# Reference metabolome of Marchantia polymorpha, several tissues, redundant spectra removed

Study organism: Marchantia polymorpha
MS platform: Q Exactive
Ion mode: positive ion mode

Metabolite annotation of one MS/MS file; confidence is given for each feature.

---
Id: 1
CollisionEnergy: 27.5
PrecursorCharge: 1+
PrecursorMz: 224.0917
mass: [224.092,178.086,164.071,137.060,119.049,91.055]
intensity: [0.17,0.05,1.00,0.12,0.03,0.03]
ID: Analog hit: Tyrosine methyl ester | COC(=O)C(N)Cc1ccc(O)cc1 | [M+H]+ | delta +27.9949 | +CO. Likely C11H13NO4, observed as [M+H]+. The scaffold is a hypothesis.
Peak assignments: 224.092: C11H14NO4+ precursor; 164.071: C9H10NO2+ loss of C2H4O2; 137.060: C8H9O2+ loss of C3H5NO2; 119.049: C8H7O+; 91.055: C7H7+

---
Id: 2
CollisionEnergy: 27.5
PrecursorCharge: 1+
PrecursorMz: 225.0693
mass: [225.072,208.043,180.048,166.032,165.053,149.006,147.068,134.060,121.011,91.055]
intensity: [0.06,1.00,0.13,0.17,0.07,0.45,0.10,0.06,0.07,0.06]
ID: Likely formula C10H12N2O2S ([M+H]+, ion C10H13N2O2S+). Estimated probability 0.89.
Peak assignments: 225.072: C10H13N2O2S+ precursor; 208.043: C10H10NO2S+ loss of NH3; 180.048: C9H10NOS+ loss of CH3NO; 166.032: C8H8NOS+ loss of C2H5NO; 149.006: C8H5OS+ loss of C2H8N2O; 134.060: C8H8NO+ loss of C2H5NOS; 121.011: C7H5S+; 91.055: C7H7+
Structure candidates for C10H12N2O2S [M+H]+, most likely first: NCCc1cc(O)c2c(c1)SCC(=O)N2 (in silico) 6%; NCCc1cc(O)c2c(c1)SC(=O)CN2 (in silico) 4%; NCCc1ccc(O)c2c1SC(C=O)N2 3%; NCCc1ccc(O)c2c1SCC(=O)N2 (in silico) 3%; not listed 84%

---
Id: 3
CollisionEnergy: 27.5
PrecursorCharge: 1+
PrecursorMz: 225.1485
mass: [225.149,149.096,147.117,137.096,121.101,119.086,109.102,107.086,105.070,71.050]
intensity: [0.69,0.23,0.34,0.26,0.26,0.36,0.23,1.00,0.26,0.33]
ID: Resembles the [M+H-2H2O]+ spectrum of FA 18:2;O3 (m/z 293.2111); the precursor differs by -C5H8. That gives C13H21O3+. Treat the relationship as a lead only.
Peak assignments: 225.149: C13H21O3+ precursor; 149.096: C10H13O+ loss of C3H8O2; 147.117: C11H15+ loss of C2H6O3; 137.096: C9H13O+ loss of C4H8O2; 121.101: C9H13+; 119.086: C9H11+; 109.102: C8H13+; 107.086: C8H11+; 105.070: C8H9+

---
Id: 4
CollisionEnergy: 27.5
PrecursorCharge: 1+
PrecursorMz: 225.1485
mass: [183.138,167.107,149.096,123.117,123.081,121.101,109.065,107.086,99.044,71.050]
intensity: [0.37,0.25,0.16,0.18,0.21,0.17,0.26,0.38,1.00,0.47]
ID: Ion formula C13H21O3+; adduct and structure open. Estimated probability 1.00.
Peak assignments: 183.138: C11H19O2+ loss of C2H2O; 167.107: C10H15O2+ loss of C3H6O; 149.096: C10H13O+ loss of C3H8O2; 123.117: C9H15+; 123.081: C8H11O+; 121.101: C9H13+; 109.065: C7H9O+; 107.086: C8H11+; 99.044: C5H7O2+; 71.050: C4H7O+

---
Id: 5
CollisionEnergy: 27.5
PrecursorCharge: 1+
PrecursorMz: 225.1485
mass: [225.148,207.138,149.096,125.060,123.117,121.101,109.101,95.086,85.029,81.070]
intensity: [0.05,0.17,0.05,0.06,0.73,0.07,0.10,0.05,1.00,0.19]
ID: Ion formula C13H21O3+; adduct and structure open. Estimated probability 1.00.
Peak assignments: 225.148: C13H21O3+ precursor; 207.138: C13H19O2+ loss of H2O; 149.096: C10H13O+ loss of C3H8O2; 125.060: C7H9O2+; 123.117: C9H15+; 121.101: C9H13+; 109.101: C8H13+; 95.086: C7H11+; 85.029: C4H5O2+; 81.070: C6H9+

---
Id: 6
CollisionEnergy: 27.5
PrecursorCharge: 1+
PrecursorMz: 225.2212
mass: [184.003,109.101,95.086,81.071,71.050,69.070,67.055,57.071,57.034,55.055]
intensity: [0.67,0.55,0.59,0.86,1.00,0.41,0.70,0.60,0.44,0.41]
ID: Ion formula C15H29O+; adduct and structure open. Estimated probability 1.00.
Peak assignments: 109.101: C8H13+; 95.086: C7H11+; 81.071: C6H9+; 71.050: C4H7O+; 69.070: C5H9+; 67.055: C5H7+; 57.071: C4H9+; 57.034: C3H5O+; 55.055: C4H7+

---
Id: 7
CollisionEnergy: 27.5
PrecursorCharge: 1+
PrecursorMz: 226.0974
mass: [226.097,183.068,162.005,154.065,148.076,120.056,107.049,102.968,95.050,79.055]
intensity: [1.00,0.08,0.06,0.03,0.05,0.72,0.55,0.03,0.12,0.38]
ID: Putatively Drometrizole (C13H11N3O, [M+H]+): Cc1ccc(O)c(-n2nc3ccccc3n2)c1.
Peak assignments: 226.097: C13H12N3O+ precursor; 183.068: C12H9NO+•; 154.065: C11H8N+ loss of C2H4N2O; 148.076: C9H10NO+ loss of C4H2N2; 120.056: C6H6N3+; 107.049: C7H7O+; 95.050: C6H7O+; 79.055: C6H7+

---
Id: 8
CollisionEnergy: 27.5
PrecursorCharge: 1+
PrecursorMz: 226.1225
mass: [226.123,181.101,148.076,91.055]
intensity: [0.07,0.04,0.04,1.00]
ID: Ion formula C15H16NO+; adduct and structure open. Estimated probability 1.00.
Peak assignments: 226.123: C15H16NO+ precursor; 91.055: C7H7+

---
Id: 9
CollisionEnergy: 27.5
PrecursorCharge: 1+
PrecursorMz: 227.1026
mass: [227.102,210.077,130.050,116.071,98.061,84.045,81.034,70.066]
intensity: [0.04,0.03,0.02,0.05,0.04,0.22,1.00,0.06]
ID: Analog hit: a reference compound | NC(=O)NCCCC(NCc1ccco1)C(=O)O | [M+H]+ | delta -29.0265 | -CH3N. Formula C10H14N2O4, [M+H]+. The link is tentative.
Peak assignments: 227.102: C10H15N2O4+ precursor; 210.077: C10H12NO4+ loss of NH3; 130.050: C5H8NO3+ loss of C5H7NO; 116.071: C5H10NO2+; 98.061: C5H8NO+; 84.045: C4H6NO+; 81.034: C5H5O+; 70.066: C4H8N+

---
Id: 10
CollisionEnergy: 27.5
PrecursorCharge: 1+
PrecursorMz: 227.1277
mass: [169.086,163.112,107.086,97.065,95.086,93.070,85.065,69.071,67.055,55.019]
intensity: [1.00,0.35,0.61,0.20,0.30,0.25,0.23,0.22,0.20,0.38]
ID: Likely formula C12H18O4 ([M+H]+, ion C12H19O4+). Estimated probability 0.91.
Peak assignments: 169.086: C9H13O3+ loss of C3H6O; 163.112: C11H15O+ loss of CH2O2 + H2O; 107.086: C8H11+; 97.065: C6H9O+; 95.086: C7H11+; 93.070: C7H9+; 85.065: C5H9O+; 69.071: C5H9+; 67.055: C5H7+; 55.019: C3H3O+

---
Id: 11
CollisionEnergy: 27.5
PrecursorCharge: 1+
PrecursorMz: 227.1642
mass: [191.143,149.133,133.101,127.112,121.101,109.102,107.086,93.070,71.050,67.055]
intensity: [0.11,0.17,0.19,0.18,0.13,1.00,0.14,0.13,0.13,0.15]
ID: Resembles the [M+H-H2O]+ spectrum of 3-hydroxy-4-decenoic acid (CCCCCC=CC(O)CC(=O)O, m/z 169.1223); the precursor differs by +C3H6O. Ion formula C13H23O3+. Treat the relationship as a lead only.
Peak assignments: 191.143: C13H19O+ loss of 2 H2O; 133.101: C10H13+ loss of C3H10O3; 127.112: C8H15O+; 109.102: C8H13+; 107.086: C8H11+; 93.070: C7H9+; 71.050: C4H7O+; 67.055: C5H7+

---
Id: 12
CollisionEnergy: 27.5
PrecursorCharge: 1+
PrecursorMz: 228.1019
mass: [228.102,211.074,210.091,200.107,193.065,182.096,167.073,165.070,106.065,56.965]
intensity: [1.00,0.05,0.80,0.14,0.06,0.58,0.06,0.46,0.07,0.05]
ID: Likely formula C14H13NO2 ([M+H]+, ion C14H14NO2+). Estimated probability 0.92.
Peak assignments: 228.102: C14H14NO2+ precursor; 210.091: C14H12NO+ loss of H2O; 200.107: C13H14NO+ loss of CO; 193.065: C14H9O+ loss of H2O + NH3; 182.096: C13H12N+ loss of CH2O2; 165.070: C13H9+ loss of CH5NO2; 106.065: C7H8N+

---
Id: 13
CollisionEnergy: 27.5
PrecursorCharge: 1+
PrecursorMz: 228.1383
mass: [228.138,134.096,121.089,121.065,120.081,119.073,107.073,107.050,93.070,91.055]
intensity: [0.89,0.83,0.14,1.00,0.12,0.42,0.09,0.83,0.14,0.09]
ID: Ion formula C15H18NO+; adduct and structure open. Estimated probability 1.00.
Peak assignments: 228.138: C15H18NO+ precursor; 134.096: C9H12N+ loss of C6H6O; 121.089: C8H11N+•; 121.065: C8H9O+; 120.081: C8H10N+; 119.073: C8H9N+•; 107.050: C7H7O+; 93.070: C7H9+; 91.055: C7H7+

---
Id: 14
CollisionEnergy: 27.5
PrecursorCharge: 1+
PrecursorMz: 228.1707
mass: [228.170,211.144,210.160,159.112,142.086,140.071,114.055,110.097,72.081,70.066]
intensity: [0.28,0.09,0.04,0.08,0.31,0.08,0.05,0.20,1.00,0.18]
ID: Likely formula C11H21N3O2 ([M+H]+, ion C11H22N3O2+). Estimated probability 0.83.
Peak assignments: 228.170: C11H22N3O2+ precursor; 211.144: C11H19N2O2+ loss of NH3; 210.160: C11H20N3O+ loss of H2O; 159.112: C7H15N2O2+ loss of C4H7N; 142.086: C7H12NO2+ loss of C4H10N2; 140.071: C7H10NO2+ loss of C4H12N2; 114.055: C5H8NO2+; 110.097: C7H12N+; 72.081: C4H10N+; 70.066: C4H8N+

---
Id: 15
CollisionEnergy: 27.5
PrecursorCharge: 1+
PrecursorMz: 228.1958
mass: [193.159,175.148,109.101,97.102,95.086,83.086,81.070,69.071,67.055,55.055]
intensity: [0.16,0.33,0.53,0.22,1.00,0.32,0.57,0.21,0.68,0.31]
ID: Ion formula C13H26NO2+; adduct and structure open. Estimated probability 1.00.
Peak assignments: 193.159: C13H21O+ loss of H2O + NH3; 175.148: C13H19+ loss of 2 H2O + NH3; 109.101: C8H13+; 97.102: C7H13+; 95.086: C7H11+; 83.086: C6H11+; 81.070: C6H9+; 69.071: C5H9+; 67.055: C5H7+; 55.055: C4H7+

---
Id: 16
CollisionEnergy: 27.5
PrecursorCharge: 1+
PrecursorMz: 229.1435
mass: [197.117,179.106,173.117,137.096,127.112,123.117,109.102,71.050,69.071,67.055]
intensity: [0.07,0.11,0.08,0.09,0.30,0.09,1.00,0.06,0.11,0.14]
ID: Likely formula C12H20O4 ([M+H]+, ion C12H21O4+). Estimated probability 0.99.
Peak assignments: 197.117: C11H17O3+ loss of CH4O; 179.106: C11H15O2+ loss of CH6O2; 173.117: C9H17O3+ loss of C3H4O; 137.096: C9H13O+ loss of C3H8O3; 127.112: C8H15O+; 123.117: C9H15+; 109.102: C8H13+; 71.050: C4H7O+; 69.071: C5H9+; 67.055: C5H7+

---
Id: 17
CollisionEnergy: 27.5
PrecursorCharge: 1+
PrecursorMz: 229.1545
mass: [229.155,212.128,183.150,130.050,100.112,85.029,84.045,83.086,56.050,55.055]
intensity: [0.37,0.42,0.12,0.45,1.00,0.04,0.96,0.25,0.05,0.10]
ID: Likely formula C11H20N2O3 ([M+H]+, ion C11H21N2O3+). Estimated probability 0.98.
Peak assignments: 229.155: C11H21N2O3+ precursor; 212.128: C11H18NO3+ loss of NH3; 183.150: C10H19N2O+ loss of CH2O2; 130.050: C5H8NO3+ loss of C6H13N; 100.112: C6H14N+; 85.029: C4H5O2+; 84.045: C4H6NO+; 83.086: C6H11+; 56.050: C3H6N+; 55.055: C4H7+
Structure candidates for C11H20N2O3 [M+H]+, most likely first: 2-amino-5-(cyclohexylamino)-5-oxopentanoic acid, NC(CCC(=O)NC1CCCCC1)C(=O)O 49%; not listed 51%

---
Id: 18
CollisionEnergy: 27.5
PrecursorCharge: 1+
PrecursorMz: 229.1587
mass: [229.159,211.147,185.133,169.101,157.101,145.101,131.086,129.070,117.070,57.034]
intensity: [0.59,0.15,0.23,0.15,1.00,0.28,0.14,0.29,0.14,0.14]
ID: Ion formula C16H21O+; adduct and structure open. Estimated probability 1.00.
Peak assignments: 229.159: C16H21O+ precursor; 185.133: C14H17+ loss of C2H4O; 169.101: C13H13+ loss of C3H8O; 157.101: C12H13+ loss of C4H8O; 145.101: C11H13+ loss of C5H8O; 131.086: C10H11+ loss of C6H10O; 129.070: C10H9+; 117.070: C9H9+; 57.034: C3H5O+

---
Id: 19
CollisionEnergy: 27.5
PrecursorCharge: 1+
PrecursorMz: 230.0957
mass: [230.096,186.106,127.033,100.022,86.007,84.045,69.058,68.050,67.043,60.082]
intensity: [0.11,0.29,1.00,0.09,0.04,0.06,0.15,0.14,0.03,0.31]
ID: [M+H]+ of Ergothioneine (C9H15N3O2S); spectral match. C[N+](C)(C)C(Cc1cnc([S-])[nH]1)C(=O)O.
Peak assignments: 230.096: C9H16N3O2S+ precursor; 186.106: C8H16N3S+ loss of CO2; 127.033: C5H7N2S+; 100.022: C4H6NS+; 86.007: C3H4NS+; 68.050: C4H6N+; 60.082: C3H10N+ protonated trimethylamine

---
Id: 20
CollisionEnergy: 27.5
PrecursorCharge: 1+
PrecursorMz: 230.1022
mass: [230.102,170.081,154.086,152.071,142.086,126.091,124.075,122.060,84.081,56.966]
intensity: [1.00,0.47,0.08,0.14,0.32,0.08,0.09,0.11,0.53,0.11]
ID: Ion formula C10H16NO5+; adduct and structure open. Likely class: Carboxylic acids and derivatives. Estimated probability 0.98.
Peak assignments: 230.102: C10H16NO5+ precursor; 170.081: C8H12NO3+ loss of C2H4O2; 154.086: C8H12NO2+ loss of C2H4O3; 152.071: C8H10NO2+ loss of C2H6O3; 142.086: C7H12NO2+ loss of C3H4O3; 126.091: C7H12NO+; 124.075: C7H10NO+; 122.060: C7H8NO+; 84.081: C5H10N+
